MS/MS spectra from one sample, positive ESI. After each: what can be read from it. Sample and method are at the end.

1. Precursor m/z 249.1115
118.0773 (2)  129.0696 (2)[C10H9+]  131.0851 (5)[C10H11+]  133.1008 (2)[C10H13+]  143.0852 (1)[C11H11+]  145.0643 (1)[C10H9O+]  150.0670 (3)[C9H10O2+•]  157.0645 (2)[C11H9O+]  159.0800 (13)[C11H11O+]  161.0956 (29)[C11H13O+]
171.0802 (3)[C12H11O+]  173.0595 (2)[C11H9O2+]  175.0749 (1)  175.1109 (1)  176.1192 (2)  187.0749 (16)[C12H11O2+]  189.0905 (9)[C12H13O2+]  199.0748 (2)[C13H11O2+]  204.0775 (6)[C12H12O3+•]  205.0852 (1)
216.0774 (2)  219.1010 (2)[C13H15O3+]  221.0799 (1)  221.1165 (4)[C13H17O3+]  231.1008 (7)[C14H15O3+]  231.1373 (1)  231.1734 (6)  249.1108 (100)[C14H17O4+ precursor]
Identity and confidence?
Ion formula C14H17O4+; adduct and structure open. Confidence 1.00. Elutes at 744 s.

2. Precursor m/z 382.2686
74.0599 (3)  74.0963 (53)[C4H12N+]  100.0756 (9)[C5H10NO+]  130.1225 (4)[C7H16NO+]  235.1072 (11)  291.1694 (23)  308.1960 (100)[C16H26N3O3+]  364.2585 (22)[C20H34N3O3+]
Annotation?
C20H36N3O4+; most likely C20H35N3O4 as [M+H]+. No structure assigned. Likely class: Benzene and substituted derivatives. Confidence 1.00. Elutes at 765 s.
Possible structures for C20H35N3O4 [M+H]+ (probability): CCN(CC)C(=O)Nc1ccc(OCC(O)CNC(C)(C)C)c(C(C)O)c1 (in silico) 0.24 | other 0.76

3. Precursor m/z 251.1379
57.0336 (7)  59.0492 (51)  74.0598 (22)[C3H8NO+]  91.0540 (100)[C7H7+]  98.9840 (32)  104.0704 (7)  108.0806 (75)[C7H10N+]  116.0703 (74)[C5H10NO2+]  117.0908 (6)  119.0852 (5)
123.0802 (7)  144.0655 (13)[C6H10NO3+]  145.1008 (8)  148.0769 (6)  149.0957 (6)  152.0467 (5)  163.1111 (6)  173.0960 (6)  177.1019 (8)[C10H13N2O+]  191.1061 (10)
204.1034 (6)  205.1216 (16)  209.1281 (8)[C11H17N2O2+]  215.1429 (6)  219.0481 (15)  233.1160 (15)  233.1531 (6)  251.1401 (21)[C13H19N2O3+ precursor]
Identity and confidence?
[M+H]+ of C13H18N2O3. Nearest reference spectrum Lacosamide, COCC(NC(C)=O)C(=O)NCc1ccccc1; the fit is partial, so an isomer is as likely. (Organic acids and derivatives > Carboxylic acids and derivatives). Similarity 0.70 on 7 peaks. Elutes at 777 s.

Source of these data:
Acquired on: Q Exactive HF
Method: LC-HRMS Q Exactive HF, positive mode
Setting: river, Luxembourg monitoring
Extract: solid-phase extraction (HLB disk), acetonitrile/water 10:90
Material: river surface water
Project: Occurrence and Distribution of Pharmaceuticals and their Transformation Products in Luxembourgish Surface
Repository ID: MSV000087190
